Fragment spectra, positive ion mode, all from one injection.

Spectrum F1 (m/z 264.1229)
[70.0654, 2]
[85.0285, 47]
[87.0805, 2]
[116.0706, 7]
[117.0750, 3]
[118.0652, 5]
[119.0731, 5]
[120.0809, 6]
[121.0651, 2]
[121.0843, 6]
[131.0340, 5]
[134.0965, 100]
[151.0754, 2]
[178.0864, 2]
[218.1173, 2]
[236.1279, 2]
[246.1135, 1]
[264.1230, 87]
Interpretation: Ion formula probably C14H18NO4+. Retention 8.0 min.
Assigned peaks: 85.0285 C4H5O2+; 116.0706 C5H10NO2+; 118.0652 C8H8N+; 120.0809 C8H10N+; 131.0340 C5H7O4+; 134.0965 C9H12N+; 264.1230 precursor

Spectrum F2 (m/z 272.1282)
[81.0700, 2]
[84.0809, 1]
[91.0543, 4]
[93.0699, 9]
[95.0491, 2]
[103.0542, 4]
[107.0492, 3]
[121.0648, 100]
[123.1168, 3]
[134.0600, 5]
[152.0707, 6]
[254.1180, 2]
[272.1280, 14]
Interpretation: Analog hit: FA 8:3 amide of tyramine | [M+H]+ | delta +13.9793 | +O -H2. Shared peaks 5, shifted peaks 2. Formula C16H17NO3, [M+H]+. Likely change: CH2 oxidized to a carbonyl. Retention 7.8 min.
Assigned peaks: 84.0809 C5H10N+; 91.0543 C7H7+; 93.0699 C7H9+; 103.0542 C8H7+; 107.0492 C7H7O+; 121.0648 C8H9O+; 134.0600 C8H8NO+; 152.0707 C8H10NO2+; 272.1280 precursor

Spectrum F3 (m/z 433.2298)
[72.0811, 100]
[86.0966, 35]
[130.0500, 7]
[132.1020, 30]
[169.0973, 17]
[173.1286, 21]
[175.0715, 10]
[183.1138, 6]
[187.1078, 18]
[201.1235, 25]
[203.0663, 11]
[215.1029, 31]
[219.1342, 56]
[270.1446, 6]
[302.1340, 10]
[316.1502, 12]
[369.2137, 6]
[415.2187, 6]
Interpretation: C18H33N4O8+; most likely C18H32N4O8 as [M+H]+. No structure assigned. Likely class: Polypeptides. Retention 7.7 min.
Assigned peaks: 72.0811 C4H10N+; 86.0966 C5H12N+; 130.0500 C5H8NO3+; 132.1020 C6H14NO2+; 169.0973 C8H13N2O2+; 173.1286 C8H17N2O2+; 175.0715 C6H11N2O4+; 183.1138 C9H15N2O2+; 187.1078 C8H15N2O3+; 201.1235 C9H17N2O3+; 203.0663 C7H11N2O5+; 215.1029 C9H15N2O4+; 219.1342 C9H19N2O4+; 270.1446 C12H20N3O4+; 302.1340 C12H20N3O6+; 316.1502 C13H22N3O6+; 369.2137 C17H29N4O5+ (loss of CH2O2 + H2O); 415.2187 C18H31N4O7+ (loss of H2O)
Ranked candidates for C18H32N4O8 [M+H]+: CC(C)CC(NC(=O)C(CO)NC(=O)C(CC(=O)O)NC(=O)C(N)C(C)C)C(=O)O (in silico) (0.08); CCC(C)C(NC(=O)C(CO)NC(=O)C(CC(=O)O)NC(=O)C(N)C(C)C)C(=O)O (in silico) (0.04); none of these (0.88)

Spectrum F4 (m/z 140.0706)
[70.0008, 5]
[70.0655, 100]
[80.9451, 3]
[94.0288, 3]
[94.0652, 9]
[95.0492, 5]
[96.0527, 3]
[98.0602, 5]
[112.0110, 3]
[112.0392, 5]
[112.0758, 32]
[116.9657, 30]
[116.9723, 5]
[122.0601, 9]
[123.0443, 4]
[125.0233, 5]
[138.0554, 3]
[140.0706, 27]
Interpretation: The ion is C7H10NO2+. Retention 6.7 min.
Assigned peaks: 70.0655 C4H8N+ (loss of C3H2O2); 94.0652 C6H8N+ (loss of CH2O2); 95.0492 C6H7O+ (loss of CH3NO); 98.0602 C5H8NO+ (loss of C2H2O); 112.0392 C5H6NO2+ (loss of C2H4); 112.0758 C6H10NO+ (loss of CO); 122.0601 C7H8NO+ (loss of H2O); 123.0443 C7H7O2+ (loss of NH3); 140.0706 precursor

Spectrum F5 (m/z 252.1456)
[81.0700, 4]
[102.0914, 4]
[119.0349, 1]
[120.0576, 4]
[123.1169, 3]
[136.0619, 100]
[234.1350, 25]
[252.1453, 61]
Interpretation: C11H18N5O2+; most likely C11H17N5O2 as [M+H]+. No structure assigned. Likely class: Imidazopyrimidines. Retention 7.7 min.
Assigned peaks: 136.0619 C5H6N5+; 234.1350 C11H16N5O+ (loss of H2O); 252.1453 precursor

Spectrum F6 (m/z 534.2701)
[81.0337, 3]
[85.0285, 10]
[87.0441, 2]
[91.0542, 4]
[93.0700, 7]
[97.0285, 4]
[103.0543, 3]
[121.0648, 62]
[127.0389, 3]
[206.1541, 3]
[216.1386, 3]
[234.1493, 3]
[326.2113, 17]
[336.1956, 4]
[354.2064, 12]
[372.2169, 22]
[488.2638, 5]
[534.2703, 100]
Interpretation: C28H40NO9+; most likely C28H39NO9 as [M+H]+. No structure assigned. Retention 7.7 min.
Assigned peaks: 81.0337 C5H5O+; 85.0285 C4H5O2+; 91.0542 C7H7+; 93.0700 C7H9+; 97.0285 C5H5O2+; 103.0543 C8H7+; 121.0648 C8H9O+; 127.0389 C6H7O3+; 206.1541 C13H20NO+; 216.1386 C14H18NO+; 234.1493 C14H20NO2+; 326.2113 C21H28NO2+; 336.1956 C22H26NO2+; 354.2064 C22H28NO3+; 372.2169 C22H30NO4+; 488.2638 C27H38NO7+ (loss of CH2O2); 534.2703 precursor

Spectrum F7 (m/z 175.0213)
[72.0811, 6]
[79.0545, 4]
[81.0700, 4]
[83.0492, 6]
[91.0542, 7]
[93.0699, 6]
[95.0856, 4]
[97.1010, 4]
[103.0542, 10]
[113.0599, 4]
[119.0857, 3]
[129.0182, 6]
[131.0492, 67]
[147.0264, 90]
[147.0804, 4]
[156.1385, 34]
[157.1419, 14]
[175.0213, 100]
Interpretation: The ion is C10H7OS+. Retention 7.6 min.
Assigned peaks: 103.0542 C8H7+ (loss of C2OS); 131.0492 C9H7O+ (loss of CS); 147.0264 C9H7S+ (loss of CO); 175.0213 precursor

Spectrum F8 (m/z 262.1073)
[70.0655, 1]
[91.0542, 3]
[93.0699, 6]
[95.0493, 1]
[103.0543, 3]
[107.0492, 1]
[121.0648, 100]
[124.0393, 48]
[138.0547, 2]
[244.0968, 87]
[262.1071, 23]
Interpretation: C14H16NO4+; most likely C14H15NO4 as [M+H]+. No structure assigned. Retention 7.4 min.
Assigned peaks: 93.0699 C7H9+; 121.0648 C8H9O+; 124.0393 C6H6NO2+; 244.0968 C14H14NO3+ (loss of H2O); 262.1071 precursor

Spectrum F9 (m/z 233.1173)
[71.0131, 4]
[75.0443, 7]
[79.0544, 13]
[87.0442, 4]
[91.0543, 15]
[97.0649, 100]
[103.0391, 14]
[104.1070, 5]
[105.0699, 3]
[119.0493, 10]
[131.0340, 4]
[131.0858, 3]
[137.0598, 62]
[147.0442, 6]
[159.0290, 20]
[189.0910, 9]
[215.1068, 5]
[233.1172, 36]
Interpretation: The ion is C14H17O3+. Retention 8.0 min.
Assigned peaks: 71.0131 C3H3O2+; 75.0443 C3H7O2+; 79.0544 C6H7+; 91.0543 C7H7+; 97.0649 C6H9O+; 103.0391 C4H7O3+; 119.0493 C8H7O+; 137.0598 C8H9O2+ (loss of C6H8O); 147.0442 C9H7O2+ (loss of C5H10O); 189.0910 C12H13O2+ (loss of C2H4O); 215.1068 C14H15O2+ (loss of H2O); 233.1172 precursor

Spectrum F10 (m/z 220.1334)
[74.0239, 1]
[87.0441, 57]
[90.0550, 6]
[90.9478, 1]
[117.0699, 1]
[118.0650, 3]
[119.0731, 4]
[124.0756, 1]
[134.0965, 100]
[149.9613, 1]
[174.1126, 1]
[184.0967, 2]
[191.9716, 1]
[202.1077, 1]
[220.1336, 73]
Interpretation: The ion is C13H18NO2+. Retention 7.6 min.
Assigned peaks: 87.0441 C4H7O2+; 90.0550 C3H8NO2+; 134.0965 C9H12N+ (loss of C4H6O2); 220.1336 precursor

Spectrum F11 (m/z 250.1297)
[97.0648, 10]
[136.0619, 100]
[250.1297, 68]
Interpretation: C11H16N5O2+; most likely C11H15N5O2 as [M+H]+. No structure assigned. Retention 6.4 min.
Assigned peaks: 97.0648 C6H9O+; 136.0619 C5H6N5+; 250.1297 precursor

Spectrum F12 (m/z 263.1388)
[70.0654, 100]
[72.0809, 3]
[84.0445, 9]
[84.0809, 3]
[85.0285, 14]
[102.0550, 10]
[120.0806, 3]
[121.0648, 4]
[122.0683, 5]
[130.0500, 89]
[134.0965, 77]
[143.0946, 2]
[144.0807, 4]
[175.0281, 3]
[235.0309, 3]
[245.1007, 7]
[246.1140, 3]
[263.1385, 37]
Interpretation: The ion is C14H19N2O3+. Likely class: Carboxylic acids and derivatives. Retention 7.5 min.
Assigned peaks: 70.0654 C4H8N+; 84.0445 C4H6NO+; 85.0285 C4H5O2+; 102.0550 C4H8NO2+; 121.0648 C8H9O+; 130.0500 C5H8NO3+; 134.0965 C9H12N+; 263.1385 precursor

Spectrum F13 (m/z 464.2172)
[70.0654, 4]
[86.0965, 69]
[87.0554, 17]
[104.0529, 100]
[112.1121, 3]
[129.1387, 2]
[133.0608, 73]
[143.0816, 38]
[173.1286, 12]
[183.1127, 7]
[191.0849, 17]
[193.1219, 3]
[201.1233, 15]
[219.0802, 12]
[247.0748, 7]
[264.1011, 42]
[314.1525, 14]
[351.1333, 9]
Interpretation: C18H34N5O7S+; most likely C18H33N5O7S as [M+H]+. No structure assigned. Likely class: Polypeptides. Retention 7.5 min.
Assigned peaks: 86.0965 C5H12N+; 87.0554 C3H7N2O+; 104.0529 C4H10NS+; 133.0608 C4H9N2O3+; 143.0816 C6H11N2O2+; 173.1286 C8H17N2O2+; 183.1127 C9H15N2O2+; 201.1233 C9H17N2O3+; 264.1011 C9H18N3O4S+; 314.1525 C14H24N3O3S+; 351.1333 C12H23N4O6S+
Ranked candidates for C18H33N5O7S [M+H]+: CCC(C)C(N)C(=O)NC(CO)C(=O)NC(CCSC)C(=O)NC(CC(N)=O)C(=O)O (in silico) (0.13); none of these (0.87)

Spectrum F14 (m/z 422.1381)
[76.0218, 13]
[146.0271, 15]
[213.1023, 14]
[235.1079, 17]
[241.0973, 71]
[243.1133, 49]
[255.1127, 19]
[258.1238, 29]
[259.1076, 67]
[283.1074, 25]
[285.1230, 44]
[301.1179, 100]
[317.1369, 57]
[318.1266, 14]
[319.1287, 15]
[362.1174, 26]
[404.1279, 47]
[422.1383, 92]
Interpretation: The ion is C19H24N3O6S+. Retention 8.0 min.
Assigned peaks: 76.0218 C2H6NS+; 146.0271 C5H8NO2S+; 213.1023 C13H13N2O+; 235.1079 C12H15N2O3+; 241.0973 C14H13N2O2+; 243.1133 C14H15N2O2+; 255.1127 C15H15N2O2+; 258.1238 C14H16N3O2+; 259.1076 C14H15N2O3+; 283.1074 C16H15N2O3+; 285.1230 C16H17N2O3+; 301.1179 C16H17N2O4+; 317.1369 C16H19N3O4+•; 318.1266 C16H20N3O2S+; 319.1287 C16H19N2O5+; 362.1174 C17H20N3O4S+ (loss of C2H4O2); 404.1279 C19H22N3O5S+ (loss of H2O); 422.1383 precursor

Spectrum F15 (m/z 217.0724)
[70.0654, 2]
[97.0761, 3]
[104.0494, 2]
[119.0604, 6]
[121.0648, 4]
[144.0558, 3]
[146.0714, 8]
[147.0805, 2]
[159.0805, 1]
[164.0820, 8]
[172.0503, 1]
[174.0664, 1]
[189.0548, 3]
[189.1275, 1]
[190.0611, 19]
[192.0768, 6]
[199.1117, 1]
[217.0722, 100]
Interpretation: C10H9N4O2+; most likely C10H8N4O2 as [M+H]+. No structure assigned. Likely class: Pteridines and derivatives. Retention 7.8 min.
Assigned peaks: 104.0494 C7H6N+; 119.0604 C7H7N2+ (loss of C3H2N2O2); 121.0648 C8H9O+ (loss of C2N4O); 144.0558 C8H6N3+ (loss of C2H3NO2); 146.0714 C8H8N3+ (loss of C2HNO2); 172.0503 C9H6N3O+ (loss of CH3NO); 174.0664 C9H8N3O+ (loss of HNCO); 190.0611 C9H8N3O2+ (loss of HCN); 217.0722 precursor

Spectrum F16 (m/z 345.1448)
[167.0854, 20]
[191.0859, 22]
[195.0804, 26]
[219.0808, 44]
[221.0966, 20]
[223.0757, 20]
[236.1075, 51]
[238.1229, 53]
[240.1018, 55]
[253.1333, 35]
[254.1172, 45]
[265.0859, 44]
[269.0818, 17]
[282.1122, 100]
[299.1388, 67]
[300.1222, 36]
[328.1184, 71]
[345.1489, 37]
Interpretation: C18H21N2O5+; most likely C18H20N2O5 as [M+H]+. No structure assigned. Likely class: Carboxylic acids and derivatives. Retention 7.0 min.
Assigned peaks: 167.0854 C13H11+; 191.0859 C15H11+; 195.0804 C14H11O+; 219.0808 C16H11O+; 221.0966 C16H13O+; 223.0757 C15H11O2+; 236.1075 C16H14NO+; 238.1229 C16H16NO+; 240.1018 C15H14NO2+; 253.1333 C16H17N2O+ (loss of C2H4O4); 254.1172 C16H16NO2+ (loss of C2H5NO3); 265.0859 C17H13O3+ (loss of CH8N2O2); 269.0818 C16H13O4+ (loss of C2H8N2O); 282.1122 C17H16NO3+ (loss of CH5NO2); 299.1388 C17H19N2O3+ (loss of CH2O2); 300.1222 C17H18NO4+ (loss of CH3NO); 328.1184 C18H18NO5+ (loss of NH3)
Ranked candidates for C18H20N2O5 [M+H]+: NC(Cc1cccc(-c2cc(CC(N)C(=O)O)ccc2O)c1)C(=O)O (in silico) (0.09); NC(Cc1ccccc1-c1cc(O)ccc1CC(N)C(=O)O)C(=O)O (0.04); NC(Cc1ccc(-c2cc(CC(N)C(=O)O)ccc2O)cc1)C(=O)O (in silico) (0.03); none of these (0.84)

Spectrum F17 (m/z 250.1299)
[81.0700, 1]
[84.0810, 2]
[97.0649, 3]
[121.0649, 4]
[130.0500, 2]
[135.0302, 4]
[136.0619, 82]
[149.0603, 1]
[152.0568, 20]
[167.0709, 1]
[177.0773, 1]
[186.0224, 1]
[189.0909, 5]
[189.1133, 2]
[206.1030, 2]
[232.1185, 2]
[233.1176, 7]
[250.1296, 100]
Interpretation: C11H16N5O2+; most likely C11H15N5O2 as [M+H]+. No structure assigned. Retention 7.4 min.
Assigned peaks: 97.0649 C6H9O+; 121.0649 C8H9O+; 135.0302 C5H3N4O+; 136.0619 C5H6N5+; 152.0568 C5H6N5O+ (loss of C6H10O); 250.1296 precursor

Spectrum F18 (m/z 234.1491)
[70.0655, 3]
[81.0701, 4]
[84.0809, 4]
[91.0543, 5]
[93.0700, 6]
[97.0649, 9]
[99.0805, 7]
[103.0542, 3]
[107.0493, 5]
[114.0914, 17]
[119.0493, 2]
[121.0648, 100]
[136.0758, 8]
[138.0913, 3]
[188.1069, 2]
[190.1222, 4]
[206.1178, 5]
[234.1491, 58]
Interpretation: The ion is C14H20NO2+. Likely class: Phenols. Retention 7.4 min.
Assigned peaks: 81.0701 C6H9+; 84.0809 C5H10N+; 91.0543 C7H7+; 93.0700 C7H9+; 97.0649 C6H9O+; 99.0805 C6H11O+; 107.0493 C7H7O+; 114.0914 C6H12NO+; 121.0648 C8H9O+; 136.0758 C8H10NO+ (loss of C6H10O); 206.1178 C12H16NO2+ (loss of C2H4); 234.1491 precursor

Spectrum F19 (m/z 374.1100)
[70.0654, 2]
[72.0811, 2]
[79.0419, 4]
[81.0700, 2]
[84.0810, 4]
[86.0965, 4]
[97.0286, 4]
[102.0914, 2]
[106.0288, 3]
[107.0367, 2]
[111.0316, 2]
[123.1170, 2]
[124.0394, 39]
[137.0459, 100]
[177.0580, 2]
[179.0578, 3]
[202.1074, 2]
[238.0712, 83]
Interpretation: C16H16N5O6+; most likely C16H15N5O6 as [M+H]+. No structure assigned. Likely class: Purine nucleosides. Retention 7.8 min.
Assigned peaks: 97.0286 C5H5O2+; 124.0394 C6H6NO2+; 137.0459 C5H5N4O+; 238.0712 C11H12NO5+
Ranked candidates for C16H15N5O6 [M+H]+: O=C(OCC1OC(n2cnc3c(=O)[nH]cnc32)C(O)C1O)c1ccncc1 (in silico) (0.17); none of these (0.83)

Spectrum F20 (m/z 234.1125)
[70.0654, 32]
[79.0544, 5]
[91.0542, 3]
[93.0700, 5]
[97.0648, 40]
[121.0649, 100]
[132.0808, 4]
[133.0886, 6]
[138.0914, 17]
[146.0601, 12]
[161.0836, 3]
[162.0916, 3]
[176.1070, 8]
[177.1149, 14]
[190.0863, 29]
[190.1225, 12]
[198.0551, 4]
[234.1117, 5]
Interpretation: The ion is C13H16NO3+. Retention 7.9 min.
Assigned peaks: 70.0654 C4H8N+; 79.0544 C6H7+; 93.0700 C7H9+; 97.0648 C6H9O+; 121.0649 C8H9O+; 132.0808 C9H10N+; 138.0914 C8H12NO+ (loss of C5H4O2); 146.0601 C9H8NO+ (loss of C4H8O2); 176.1070 C11H14NO+ (loss of C2H2O2); 190.0863 C11H12NO2+ (loss of C2H4O); 190.1225 C12H16NO+ (loss of CO2); 234.1117 precursor

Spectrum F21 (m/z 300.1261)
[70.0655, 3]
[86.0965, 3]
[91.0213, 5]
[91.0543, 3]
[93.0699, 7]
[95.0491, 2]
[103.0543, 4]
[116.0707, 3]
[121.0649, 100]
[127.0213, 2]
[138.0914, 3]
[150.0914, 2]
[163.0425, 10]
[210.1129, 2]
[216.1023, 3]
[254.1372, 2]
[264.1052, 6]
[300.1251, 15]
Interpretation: Ion C14H22NO4S+; neutral C14H21NO4S, RDBE 5; structure open. Retention 7.4 min.
Assigned peaks: 91.0213 C3H7OS+; 93.0699 C7H9+; 121.0649 C8H9O+; 163.0425 C6H11O3S+; 264.1052 C14H18NO2S+ (loss of 2 H2O); 300.1251 precursor

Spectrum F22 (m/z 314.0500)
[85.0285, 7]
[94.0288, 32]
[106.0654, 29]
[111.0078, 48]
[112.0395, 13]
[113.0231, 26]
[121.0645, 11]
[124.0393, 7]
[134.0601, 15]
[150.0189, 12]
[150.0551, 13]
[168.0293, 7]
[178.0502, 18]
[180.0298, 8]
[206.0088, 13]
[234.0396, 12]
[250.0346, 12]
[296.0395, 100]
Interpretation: Ion formula probably C12H12NO9+. This ion alone may not settle the call. Retention 6.3 min.
Assigned peaks: 85.0285 C4H5O2+; 94.0288 C5H4NO+; 106.0654 C7H8N+; 111.0078 C5H3O3+; 112.0395 C5H6NO2+; 113.0231 C5H5O3+; 121.0645 C8H9O+; 124.0393 C6H6NO2+; 134.0601 C8H8NO+; 150.0189 C7H4NO3+; 150.0551 C8H8NO2+; 168.0293 C7H6NO4+; 178.0502 C9H8NO3+; 180.0298 C8H6NO4+; 234.0396 C11H8NO5+ (loss of CH4O4); 250.0346 C11H8NO6+ (loss of CH2O2 + H2O); 296.0395 C12H10NO8+ (loss of H2O)

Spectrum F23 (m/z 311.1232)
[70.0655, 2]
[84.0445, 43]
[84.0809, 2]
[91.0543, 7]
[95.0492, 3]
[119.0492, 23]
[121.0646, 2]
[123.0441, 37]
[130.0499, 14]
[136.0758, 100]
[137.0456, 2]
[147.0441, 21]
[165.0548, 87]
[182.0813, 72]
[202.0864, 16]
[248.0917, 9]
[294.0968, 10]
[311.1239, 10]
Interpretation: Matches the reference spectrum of Glutamyltyrosine. Formula C14H18N2O6, ion [M+H]+, structure c1cc(O)ccc1CC(N=C(O)CCC(N)C(=O)O)C(=O)O. (Organic acids and derivatives > Carboxylic acids and derivatives). Retention 7.6 min.
Assigned peaks: 84.0445 C4H6NO+; 91.0543 C7H7+ benzyl/tropylium; 95.0492 C6H7O+ (*c1ccc(O)cc1); 119.0492 C8H7O+; 123.0441 C7H7O2+; 130.0499 C5H8NO3+; 136.0758 C8H10NO+ tyrosine immonium; 147.0441 C9H7O2+; 165.0548 C9H9O3+ (*C(Cc1ccc(O)cc1)C(=O)O); 182.0813 C9H12NO3+; 202.0864 C12H12NO2+; 248.0917 C13H14NO4+ (loss of CH5NO2); 294.0968 C14H16NO6+ (loss of NH3); 311.1239 precursor

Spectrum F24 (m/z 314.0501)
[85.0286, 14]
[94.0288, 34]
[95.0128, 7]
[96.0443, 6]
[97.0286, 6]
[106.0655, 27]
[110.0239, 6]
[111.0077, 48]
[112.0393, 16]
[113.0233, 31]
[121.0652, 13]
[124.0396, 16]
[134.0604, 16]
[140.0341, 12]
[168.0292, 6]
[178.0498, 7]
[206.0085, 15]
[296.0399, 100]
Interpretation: Ion formula probably C12H12NO9+. This ion alone may not settle the call. Retention 6.7 min.
Assigned peaks: 85.0286 C4H5O2+; 94.0288 C5H4NO+; 95.0128 C5H3O2+; 96.0443 C5H6NO+; 97.0286 C5H5O2+; 106.0655 C7H8N+; 110.0239 C5H4NO2+; 111.0077 C5H3O3+; 112.0393 C5H6NO2+; 113.0233 C5H5O3+; 121.0652 C8H9O+; 124.0396 C6H6NO2+; 134.0604 C8H8NO+; 140.0341 C6H6NO3+; 168.0292 C7H6NO4+; 178.0498 C9H8NO3+; 296.0399 C12H10NO8+ (loss of H2O)

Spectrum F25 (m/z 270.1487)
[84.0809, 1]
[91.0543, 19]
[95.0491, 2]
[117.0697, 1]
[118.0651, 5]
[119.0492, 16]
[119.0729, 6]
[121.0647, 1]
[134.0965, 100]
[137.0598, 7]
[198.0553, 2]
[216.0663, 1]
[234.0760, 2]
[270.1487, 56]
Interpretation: The ion is C17H20NO2+. Retention 7.9 min.
Assigned peaks: 91.0543 C7H7+; 118.0651 C8H8N+; 119.0492 C8H7O+; 134.0965 C9H12N+; 137.0598 C8H9O2+; 270.1487 precursor

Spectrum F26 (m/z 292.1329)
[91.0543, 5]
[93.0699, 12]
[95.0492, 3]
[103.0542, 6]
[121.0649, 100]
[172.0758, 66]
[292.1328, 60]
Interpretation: Best formula C19H17NO2 as [M+H]+; not identified further. Retention 8.0 min.
Assigned peaks: 91.0543 C7H7+; 93.0699 C7H9+; 103.0542 C8H7+; 121.0649 C8H9O+; 172.0758 C11H10NO+; 292.1328 precursor

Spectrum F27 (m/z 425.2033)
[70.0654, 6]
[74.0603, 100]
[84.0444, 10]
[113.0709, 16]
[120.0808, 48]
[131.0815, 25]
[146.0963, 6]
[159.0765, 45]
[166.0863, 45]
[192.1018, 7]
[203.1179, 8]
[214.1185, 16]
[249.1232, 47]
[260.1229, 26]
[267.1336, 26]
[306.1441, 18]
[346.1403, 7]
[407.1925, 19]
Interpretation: C19H29N4O7+; most likely C19H28N4O7 as [M+H]+. No structure assigned. Retention 7.6 min.
Assigned peaks: 70.0654 C4H8N+; 74.0603 C3H8NO+; 84.0444 C4H6NO+; 113.0709 C5H9N2O+; 120.0808 C8H10N+; 131.0815 C5H11N2O2+; 146.0963 C10H12N+; 159.0765 C6H11N2O3+; 166.0863 C9H12NO2+; 192.1018 C11H14NO2+; 203.1179 C12H15N2O+; 214.1185 C9H16N3O3+; 249.1232 C13H17N2O3+; 267.1336 C13H19N2O4+; 306.1441 C15H20N3O4+; 346.1403 C17H20N3O5+ (loss of C2H9NO2); 407.1925 C19H27N4O6+ (loss of H2O)
Ranked candidates for C19H28N4O7 [M+H]+: CC(O)C(N)C(=O)NCC(=O)NC(C(=O)NC(Cc1ccccc1)C(=O)O)C(C)O (in silico) (0.11); CC(O)C(NC(=O)CN)C(=O)NC(C(=O)NC(Cc1ccccc1)C(=O)O)C(C)O (in silico) (0.04); none of these (0.85)

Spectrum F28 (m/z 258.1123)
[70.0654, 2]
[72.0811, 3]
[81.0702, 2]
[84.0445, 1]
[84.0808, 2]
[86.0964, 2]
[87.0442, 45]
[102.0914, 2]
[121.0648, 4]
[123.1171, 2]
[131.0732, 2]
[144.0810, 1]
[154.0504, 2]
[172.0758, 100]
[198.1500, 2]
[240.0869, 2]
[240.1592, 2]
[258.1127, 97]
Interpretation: The ion is C15H16NO3+. Retention 7.5 min.
Assigned peaks: 87.0442 C4H7O2+; 121.0648 C8H9O+; 172.0758 C11H10NO+ (loss of C4H6O2); 258.1127 precursor

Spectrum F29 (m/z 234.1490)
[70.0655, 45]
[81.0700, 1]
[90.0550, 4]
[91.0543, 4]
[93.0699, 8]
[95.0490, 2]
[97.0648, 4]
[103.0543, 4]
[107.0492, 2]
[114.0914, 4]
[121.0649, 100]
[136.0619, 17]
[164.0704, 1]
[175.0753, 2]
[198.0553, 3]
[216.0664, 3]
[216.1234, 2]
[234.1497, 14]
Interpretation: The ion is C14H20NO2+. Retention 7.8 min.
Assigned peaks: 70.0655 C4H8N+; 93.0699 C7H9+; 121.0649 C8H9O+; 234.1497 precursor

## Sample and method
Species: Solanum lycopersicum
Acquired on: Q Exactive
Study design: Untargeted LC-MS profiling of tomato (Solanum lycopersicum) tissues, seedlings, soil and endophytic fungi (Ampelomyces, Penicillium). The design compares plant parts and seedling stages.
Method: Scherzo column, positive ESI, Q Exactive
Material: Leaves
Extract: methanol-water (1:1)
Data set: Tomato Endophyte Positive Mode
